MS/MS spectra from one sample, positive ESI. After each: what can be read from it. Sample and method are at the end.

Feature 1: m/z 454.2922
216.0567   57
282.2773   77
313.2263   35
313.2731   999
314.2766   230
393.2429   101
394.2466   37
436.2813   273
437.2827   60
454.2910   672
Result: Level 3: LPE 16:0 | C21H44NO7P | [M+H]+. It comes off at 5.8 min.
Assigned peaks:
454.2910 = C21H45NO7P+ precursor
436.2813 = C21H43NO6P+
313.2731 = C19H37O3+
282.2773 = C18H36NO+

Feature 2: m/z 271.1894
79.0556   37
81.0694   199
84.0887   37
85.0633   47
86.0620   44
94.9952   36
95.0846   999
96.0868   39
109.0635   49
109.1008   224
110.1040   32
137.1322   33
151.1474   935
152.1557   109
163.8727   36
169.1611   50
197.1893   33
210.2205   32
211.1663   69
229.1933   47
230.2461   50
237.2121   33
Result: C15H27O4+; most likely C15H26O4 as [M+H]+. No structure assigned. It comes off at 5.7 min.
Chance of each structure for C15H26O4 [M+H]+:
[(Z)-2-acetyloxyundec-5-enyl] acetate, CCCCCC=CCCC(COC(C)=O)OC(C)=O (8%)
CC(=O)OCCC1C(C)(C)CCCC1(C)OC(C)=O (4%)
CCCCCC=CCC(CCOC(C)=O)OC(C)=O (in silico) (3%)
not listed (85%)
Assigned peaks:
151.1474 = C11H19+
109.1008 = C8H13+
109.0635 = C7H9O+
95.0846 = C7H11+
85.0633 = C5H9O+
81.0694 = C6H9+

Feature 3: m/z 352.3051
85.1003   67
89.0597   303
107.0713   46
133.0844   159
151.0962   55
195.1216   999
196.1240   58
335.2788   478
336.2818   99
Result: The ion is C18H42NO5+. Another ion of the same compound would help confirm this. It comes off at 5.8 min.
Assigned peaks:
335.2788 = C18H39O5+
195.1216 = C8H19O5+
151.0962 = C6H15O4+
85.1003 = C6H13+

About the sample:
Species: Homo sapiens
MS platform: maXis impact HD
Method: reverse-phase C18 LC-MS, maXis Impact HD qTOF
Material: stool (fecal swab)
Extract: 90% ethanol-water
Title: American Gut Phase 1 - Metabolomics
